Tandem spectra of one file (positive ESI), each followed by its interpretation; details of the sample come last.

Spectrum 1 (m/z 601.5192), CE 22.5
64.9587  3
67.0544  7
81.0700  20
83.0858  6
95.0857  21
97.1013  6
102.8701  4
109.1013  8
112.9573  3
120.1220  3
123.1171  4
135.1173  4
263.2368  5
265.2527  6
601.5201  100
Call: Best ion formula, uncertain: C39H69O4+. RT 803 s.
Fragment ions: 67.0544: C5H7+; 81.0700: C6H9+; 83.0858: C6H11+; 95.0857: C7H11+; 97.1013: C7H13+; 109.1013: C8H13+; 123.1171: C9H15+; 135.1173: C10H15+; 263.2368: C18H31O+; 265.2527: C18H33O+; 601.5201: C39H69O4+ (precursor)

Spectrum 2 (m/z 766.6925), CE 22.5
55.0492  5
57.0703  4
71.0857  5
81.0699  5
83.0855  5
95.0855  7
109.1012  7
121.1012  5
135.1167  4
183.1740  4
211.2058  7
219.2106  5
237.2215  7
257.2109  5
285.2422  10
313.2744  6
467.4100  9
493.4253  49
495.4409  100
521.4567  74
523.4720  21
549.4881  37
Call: [M+NH4]+ of TG 44:1, C47H88O6 (rule-based lipid annotation). Only the total of carbons and double bonds is known. RT 804 s.
Fragment ions: 57.0703: C4H9+; 71.0857: C5H11+; 81.0699: C6H9+; 83.0855: C6H11+; 95.0855: C7H11+; 109.1012: C8H13+; 121.1012: C9H13+; 183.1740: C12H23O+; 211.2058: C14H27O+; 219.2106: C16H27+; 237.2215: C16H29O+; 257.2109: C15H29O3+; 285.2422: C17H33O3+; 313.2744: C19H37O3+; 467.4100: C29H55O4+; 493.4253: C31H57O4+; 495.4409: C31H59O4+; 521.4567: C33H61O4+; 523.4720: C33H63O4+; 549.4881: C35H65O4+

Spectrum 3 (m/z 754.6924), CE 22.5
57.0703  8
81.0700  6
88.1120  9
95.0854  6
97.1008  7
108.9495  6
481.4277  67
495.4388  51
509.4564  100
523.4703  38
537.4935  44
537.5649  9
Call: Level 3: TG 43:0 | C46H88O6 | [M+NH4]+. RT 806 s.
Fragment ions: 57.0703: C4H9+; 81.0700: C6H9+; 88.1120: C5H14N+; 95.0854: C7H11+; 97.1008: C7H13+; 481.4277: C30H57O4+; 495.4388: C31H59O4+; 509.4564: C32H61O4+; 523.4703: C33H63O4+

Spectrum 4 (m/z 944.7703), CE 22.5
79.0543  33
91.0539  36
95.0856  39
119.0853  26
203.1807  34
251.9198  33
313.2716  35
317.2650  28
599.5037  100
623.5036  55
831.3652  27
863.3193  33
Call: Likely formula C61H98O6 ([M+NH4]+, ion C61H102NO6+). Class: Glycerolipids. RT 808 s.
Fragment ions: 79.0543: C6H7+; 91.0539: C7H7+; 95.0856: C7H11+; 119.0853: C9H11+; 599.5037: C39H67O4+; 623.5036: C41H67O4+

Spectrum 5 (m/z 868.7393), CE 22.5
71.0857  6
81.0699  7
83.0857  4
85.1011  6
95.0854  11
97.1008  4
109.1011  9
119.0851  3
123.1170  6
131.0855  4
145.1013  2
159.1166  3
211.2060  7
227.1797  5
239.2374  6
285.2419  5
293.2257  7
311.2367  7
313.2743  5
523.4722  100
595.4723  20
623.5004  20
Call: triacylglycerol; TG 52:6; C55H94O6; [M+NH4]+. Sum composition; the individual chains are not resolved. RT 815 s.
Fragment ions: 71.0857: C5H11+; 81.0699: C6H9+; 83.0857: C6H11+; 85.1011: C6H13+; 95.0854: C7H11+; 97.1008: C7H13+; 109.1011: C8H13+; 123.1170: C9H15+; 211.2060: C14H27O+; 227.1797: C17H23+; 239.2374: C16H31O+; 285.2419: C17H33O3+; 293.2257: C22H29+; 311.2367: C22H31O+; 313.2743: C19H37O3+; 523.4722: C33H63O4+; 595.4723: C39H63O4+; 623.5004: C41H67O4+

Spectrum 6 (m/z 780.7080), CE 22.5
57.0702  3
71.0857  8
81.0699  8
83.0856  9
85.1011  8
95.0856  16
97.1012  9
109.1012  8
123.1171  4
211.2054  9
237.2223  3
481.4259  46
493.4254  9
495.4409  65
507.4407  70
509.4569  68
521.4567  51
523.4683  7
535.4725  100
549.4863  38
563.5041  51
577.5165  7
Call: Lipid: TG 45:1 (C48H90O6, [M+NH4]+). RT 815 s.
Fragment ions: 71.0857: C5H11+; 81.0699: C6H9+; 83.0856: C6H11+; 85.1011: C6H13+; 95.0856: C7H11+; 97.1012: C7H13+; 109.1012: C8H13+; 211.2054: C14H27O+; 481.4259: C30H57O4+; 493.4254: C31H57O4+; 495.4409: C31H59O4+; 507.4407: C32H59O4+; 509.4569: C32H61O4+; 521.4567: C33H61O4+; 535.4725: C34H63O4+; 549.4863: C35H65O4+; 563.5041: C36H67O4+; 577.5165: C37H69O4+

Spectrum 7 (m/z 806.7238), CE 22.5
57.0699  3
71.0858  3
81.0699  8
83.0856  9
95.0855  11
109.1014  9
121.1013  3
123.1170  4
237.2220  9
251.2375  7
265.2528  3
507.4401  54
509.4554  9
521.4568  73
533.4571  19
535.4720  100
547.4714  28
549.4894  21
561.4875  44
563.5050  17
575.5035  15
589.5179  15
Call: [M+NH4]+ of TG 47:2, C50H92O6 (rule-based lipid annotation). Only the total of carbons and double bonds is known. RT 817 s.
Fragment ions: 81.0699: C6H9+; 83.0856: C6H11+; 95.0855: C7H11+; 109.1014: C8H13+; 123.1170: C9H15+; 237.2220: C16H29O+; 251.2375: C17H31O+; 507.4401: C32H59O4+; 509.4554: C32H61O4+; 521.4568: C33H61O4+; 533.4571: C34H61O4+; 535.4720: C34H63O4+; 547.4714: C35H63O4+; 549.4894: C35H65O4+; 561.4875: C36H65O4+; 563.5050: C36H67O4+; 575.5035: C37H67O4+; 589.5179: C38H69O4+

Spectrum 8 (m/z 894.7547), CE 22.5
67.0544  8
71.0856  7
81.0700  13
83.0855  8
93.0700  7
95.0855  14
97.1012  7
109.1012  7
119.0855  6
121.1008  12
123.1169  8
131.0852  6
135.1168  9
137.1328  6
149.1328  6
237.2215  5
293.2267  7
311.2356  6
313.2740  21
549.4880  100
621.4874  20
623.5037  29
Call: triacylglycerol; TG 54:7; C57H96O6; [M+NH4]+. RT 817 s.
Fragment ions: 67.0544: C5H7+; 71.0856: C5H11+; 81.0700: C6H9+; 83.0855: C6H11+; 93.0700: C7H9+; 95.0855: C7H11+; 97.1012: C7H13+; 109.1012: C8H13+; 119.0855: C9H11+; 121.1008: C9H13+; 123.1169: C9H15+; 131.0852: C10H11+; 135.1168: C10H15+; 137.1328: C10H17+; 149.1328: C11H17+; 237.2215: C16H29O+; 293.2267: C22H29+; 311.2356: C22H31O+; 313.2740: C19H37O3+; 549.4880: C35H65O4+; 621.4874: C41H65O4+; 623.5037: C41H67O4+

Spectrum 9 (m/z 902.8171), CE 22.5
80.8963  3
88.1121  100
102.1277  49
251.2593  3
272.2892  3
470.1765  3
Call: The ion is C57H108NO6+. Class: Glycerolipids. RT 821 s.

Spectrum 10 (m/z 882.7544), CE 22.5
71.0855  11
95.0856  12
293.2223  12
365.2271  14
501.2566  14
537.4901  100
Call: The ion is C56H100NO6+. Class: Glycerolipids. RT 823 s.
Fragment ions: 71.0855: C5H11+; 95.0856: C7H11+; 365.2271: C28H29+

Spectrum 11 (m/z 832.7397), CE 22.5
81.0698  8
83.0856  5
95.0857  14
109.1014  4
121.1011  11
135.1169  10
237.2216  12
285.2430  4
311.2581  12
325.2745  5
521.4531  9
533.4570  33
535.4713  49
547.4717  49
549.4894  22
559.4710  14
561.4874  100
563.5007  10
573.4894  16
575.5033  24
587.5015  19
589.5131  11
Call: triacylglycerol; TG 49:3; C52H94O6; [M+NH4]+. RT 823 s.
Fragment ions: 81.0698: C6H9+; 83.0856: C6H11+; 95.0857: C7H11+; 121.1011: C9H13+; 135.1169: C10H15+; 237.2216: C16H29O+; 311.2581: C19H35O3+; 325.2745: C20H37O3+; 533.4570: C34H61O4+; 535.4713: C34H63O4+; 547.4717: C35H63O4+; 549.4894: C35H65O4+; 559.4710: C36H63O4+; 561.4874: C36H65O4+; 563.5007: C36H67O4+; 573.4894: C37H65O4+; 575.5033: C37H67O4+; 587.5015: C38H67O4+

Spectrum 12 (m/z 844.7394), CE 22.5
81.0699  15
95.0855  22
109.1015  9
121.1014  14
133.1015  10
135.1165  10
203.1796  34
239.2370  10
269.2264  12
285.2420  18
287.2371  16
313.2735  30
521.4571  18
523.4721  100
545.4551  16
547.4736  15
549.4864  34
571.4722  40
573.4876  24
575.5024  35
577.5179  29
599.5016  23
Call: Lipid: TG 50:4 (C53H94O6, [M+NH4]+). RT 824 s.
Fragment ions: 81.0699: C6H9+; 95.0855: C7H11+; 109.1015: C8H13+; 121.1014: C9H13+; 133.1015: C10H13+; 135.1165: C10H15+; 203.1796: C15H23+; 239.2370: C16H31O+; 269.2264: C20H29+; 285.2420: C17H33O3+; 287.2371: C20H31O+; 313.2735: C19H37O3+; 521.4571: C33H61O4+; 523.4721: C33H63O4+; 545.4551: C35H61O4+; 547.4736: C35H63O4+; 549.4864: C35H65O4+; 571.4722: C37H63O4+; 573.4876: C37H65O4+; 575.5024: C37H67O4+; 577.5179: C37H69O4+; 599.5016: C39H67O4+

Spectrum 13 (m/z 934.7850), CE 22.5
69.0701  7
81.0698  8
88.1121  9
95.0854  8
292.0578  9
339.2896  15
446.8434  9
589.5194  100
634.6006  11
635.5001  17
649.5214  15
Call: [M+NH4]+ of TG 57:8, C60H100O6 (rule-based lipid annotation). RT 827 s.
Fragment ions: 69.0701: C5H9+; 81.0698: C6H9+; 88.1121: C5H14N+; 95.0854: C7H11+; 339.2896: C21H39O3+; 589.5194: C38H69O4+; 635.5001: C42H67O4+; 649.5214: C43H69O4+

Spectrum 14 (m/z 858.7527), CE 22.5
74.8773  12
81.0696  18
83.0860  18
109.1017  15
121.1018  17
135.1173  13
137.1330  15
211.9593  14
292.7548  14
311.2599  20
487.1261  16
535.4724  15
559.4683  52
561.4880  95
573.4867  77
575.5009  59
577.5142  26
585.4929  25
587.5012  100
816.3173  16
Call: The ion is C54H100NO6+. Class: Glycerolipids. RT 829 s.
Fragment ions: 81.0696: C6H9+; 83.0860: C6H11+; 109.1017: C8H13+; 121.1018: C9H13+; 135.1173: C10H15+; 137.1330: C10H17+; 311.2599: C22H33N+•; 535.4724: C34H63O4+; 561.4880: C36H65O4+; 573.4867: C37H65O4+; 575.5009: C37H67O4+; 587.5012: C38H67O4+

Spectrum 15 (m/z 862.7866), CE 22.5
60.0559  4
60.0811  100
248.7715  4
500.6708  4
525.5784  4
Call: The ion is C54H104NO6+. RT 829 s.

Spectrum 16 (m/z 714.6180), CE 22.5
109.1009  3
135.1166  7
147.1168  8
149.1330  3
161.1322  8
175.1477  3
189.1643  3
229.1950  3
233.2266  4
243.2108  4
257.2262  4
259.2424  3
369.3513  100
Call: [M+NH4]+ of CE 22:6, C49H76O2 (rule-based lipid annotation). The chain is known only by its carbons and double bonds. RT 832 s.
Fragment ions: 135.1166: C10H15+; 147.1168: C11H15+; 161.1322: C12H17+; 257.2262: C19H29+; 369.3513: C27H45+

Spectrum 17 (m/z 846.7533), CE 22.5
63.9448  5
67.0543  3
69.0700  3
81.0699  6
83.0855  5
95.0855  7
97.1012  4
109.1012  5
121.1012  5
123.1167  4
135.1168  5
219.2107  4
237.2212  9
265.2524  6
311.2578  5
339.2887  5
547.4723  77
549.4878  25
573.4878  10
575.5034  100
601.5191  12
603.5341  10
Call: Lipid: TG 50:3 (C53H96O6, [M+NH4]+). Only the total of carbons and double bonds is known. RT 832 s.
Fragment ions: 81.0699: C6H9+; 83.0855: C6H11+; 95.0855: C7H11+; 97.1012: C7H13+; 109.1012: C8H13+; 121.1012: C9H13+; 135.1168: C10H15+; 219.2107: C16H27+; 237.2212: C16H29O+; 265.2524: C18H33O+; 311.2578: C19H35O3+; 339.2887: C21H39O3+; 547.4723: C35H63O4+; 549.4878: C35H65O4+; 573.4878: C37H65O4+; 575.5034: C37H67O4+; 601.5191: C39H69O4+; 603.5341: C39H71O4+

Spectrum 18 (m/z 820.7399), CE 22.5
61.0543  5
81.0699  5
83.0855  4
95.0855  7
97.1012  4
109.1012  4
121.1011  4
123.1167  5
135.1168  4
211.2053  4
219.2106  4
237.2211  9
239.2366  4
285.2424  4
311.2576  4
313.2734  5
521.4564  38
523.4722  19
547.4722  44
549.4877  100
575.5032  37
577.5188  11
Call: Lipid: TG 48:2 (C51H94O6, [M+NH4]+). Only the total of carbons and double bonds is known. RT 834 s.
Fragment ions: 81.0699: C6H9+; 83.0855: C6H11+; 95.0855: C7H11+; 109.1012: C8H13+; 121.1011: C9H13+; 123.1167: C9H15+; 135.1168: C10H15+; 219.2106: C16H27+; 237.2211: C16H29O+; 285.2424: C17H33O3+; 313.2734: C19H37O3+; 521.4564: C33H61O4+; 523.4722: C33H63O4+; 547.4722: C35H63O4+; 549.4877: C35H65O4+; 575.5032: C37H67O4+; 577.5188: C37H69O4+

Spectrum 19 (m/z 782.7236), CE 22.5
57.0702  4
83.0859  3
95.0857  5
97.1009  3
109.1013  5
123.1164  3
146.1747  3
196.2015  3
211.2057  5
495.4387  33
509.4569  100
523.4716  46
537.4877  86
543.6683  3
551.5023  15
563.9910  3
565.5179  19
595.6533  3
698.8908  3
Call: triacylglycerol; TG 45:0; C48H92O6; [M+NH4]+. RT 835 s.
Fragment ions: 95.0857: C7H11+; 109.1013: C8H13+; 211.2057: C14H27O+; 495.4387: C31H59O4+; 509.4569: C32H61O4+; 523.4716: C33H63O4+; 537.4877: C34H65O4+; 551.5023: C35H67O4+; 565.5179: C36H69O4+

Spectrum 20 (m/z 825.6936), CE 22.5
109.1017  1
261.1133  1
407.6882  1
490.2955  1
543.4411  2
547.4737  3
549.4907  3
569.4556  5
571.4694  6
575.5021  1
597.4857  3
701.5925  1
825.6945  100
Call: Likely formula C51H94O6 ([M+Na]+, ion C51H94NaO6+). Class: Glycerolipids. RT 835 s.
Fragment ions: 109.1017: C8H13+; 261.1133: C15H17O4+; 547.4737: C35H63O4+; 549.4907: C35H65O4+; 569.4556: C35H62NaO4+; 597.4857: C37H66NaO4+; 825.6945: C51H94NaO6+ (precursor)

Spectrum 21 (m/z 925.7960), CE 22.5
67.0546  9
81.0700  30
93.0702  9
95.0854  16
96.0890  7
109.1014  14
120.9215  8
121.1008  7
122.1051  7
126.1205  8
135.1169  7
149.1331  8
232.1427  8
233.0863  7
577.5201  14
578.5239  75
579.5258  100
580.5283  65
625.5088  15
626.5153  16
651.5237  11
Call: The ion is C58H105N2O6+. This ion alone may not settle the call. RT 839 s.
Fragment ions: 67.0546: C5H7+; 81.0700: C6H9+; 93.0702: C7H9+; 95.0854: C7H11+; 109.1014: C8H13+; 121.1008: C9H13+; 135.1169: C10H15+; 149.1331: C11H17+; 577.5201: C37H69O4+; 579.5258: C39H67N2O+; 580.5283: C36H70NO4+; 625.5088: C40H67NO4+•; 626.5153: C40H68NO4+; 651.5237: C42H69NO4+•

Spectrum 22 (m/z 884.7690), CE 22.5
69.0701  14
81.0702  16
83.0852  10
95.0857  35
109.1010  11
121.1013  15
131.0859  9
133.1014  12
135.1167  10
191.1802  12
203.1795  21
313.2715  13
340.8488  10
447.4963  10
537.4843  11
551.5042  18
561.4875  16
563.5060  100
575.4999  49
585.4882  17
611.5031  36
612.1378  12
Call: The ion is C56H102NO6+. Class: Glycerolipids. RT 839 s.
Fragment ions: 69.0701: C5H9+; 81.0702: C6H9+; 83.0852: C6H11+; 95.0857: C7H11+; 109.1010: C8H13+; 121.1013: C9H13+; 131.0859: C10H11+; 133.1014: C10H13+; 135.1167: C10H15+; 191.1802: C14H23+; 203.1795: C15H23+; 537.4843: C34H65O4+; 551.5042: C35H67O4+; 561.4875: C36H65O4+; 575.4999: C37H67O4+; 585.4882: C38H65O4+; 611.5031: C40H67O4+

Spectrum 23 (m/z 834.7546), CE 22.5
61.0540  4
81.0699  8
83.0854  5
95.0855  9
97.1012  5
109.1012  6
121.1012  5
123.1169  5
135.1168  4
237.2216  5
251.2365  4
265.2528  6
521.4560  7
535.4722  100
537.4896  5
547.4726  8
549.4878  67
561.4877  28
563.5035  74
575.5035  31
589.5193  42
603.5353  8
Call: triacylglycerol; TG 49:2; C52H96O6; [M+NH4]+. Sum composition; the individual chains are not resolved. RT 841 s.
Fragment ions: 81.0699: C6H9+; 83.0854: C6H11+; 95.0855: C7H11+; 97.1012: C7H13+; 109.1012: C8H13+; 121.1012: C9H13+; 123.1169: C9H15+; 135.1168: C10H15+; 237.2216: C16H29O+; 265.2528: C18H33O+; 521.4560: C33H61O4+; 535.4722: C34H63O4+; 537.4896: C34H65O4+; 547.4726: C35H63O4+; 549.4878: C35H65O4+; 561.4877: C36H65O4+; 563.5035: C36H67O4+; 575.5035: C37H67O4+; 589.5193: C38H69O4+; 603.5353: C39H71O4+

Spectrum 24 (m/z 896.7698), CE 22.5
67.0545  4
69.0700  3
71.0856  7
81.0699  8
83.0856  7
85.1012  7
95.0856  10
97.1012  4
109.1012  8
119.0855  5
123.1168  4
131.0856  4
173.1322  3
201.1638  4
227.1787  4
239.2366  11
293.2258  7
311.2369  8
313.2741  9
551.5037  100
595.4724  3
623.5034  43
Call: Lipid: TG 54:6 (C57H98O6, [M+NH4]+). RT 842 s.
Fragment ions: 67.0545: C5H7+; 71.0856: C5H11+; 81.0699: C6H9+; 83.0856: C6H11+; 85.1012: C6H13+; 95.0856: C7H11+; 109.1012: C8H13+; 119.0855: C9H11+; 239.2366: C16H31O+; 293.2258: C22H29+; 311.2369: C22H31O+; 313.2741: C19H37O3+; 551.5037: C35H67O4+; 623.5034: C41H67O4+

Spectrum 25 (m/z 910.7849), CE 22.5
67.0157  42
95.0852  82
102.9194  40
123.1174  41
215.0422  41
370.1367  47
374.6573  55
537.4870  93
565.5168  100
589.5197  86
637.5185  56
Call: The ion is C58H104NO6+. Class: Glycerolipids. RT 844 s.
Fragment ions: 95.0852: C7H11+; 123.1174: C9H15+; 215.0422: C8H9NO6+•; 537.4870: C34H65O4+; 565.5168: C36H69O4+; 589.5197: C38H69O4+; 637.5185: C42H69O4+

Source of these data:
Organism: Homo sapiens
MS platform: Thermo Q Exactive Orbitrap
Study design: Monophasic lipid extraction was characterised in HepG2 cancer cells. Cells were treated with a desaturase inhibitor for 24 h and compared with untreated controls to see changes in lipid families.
Run details: method: Reversed phase; Acquity CSH C18 (100 x 2.1mm, 1.7um); strain: HepG2; time: 24 h; treatment: desaturase inhibitor; material: HepG2 cells
Project: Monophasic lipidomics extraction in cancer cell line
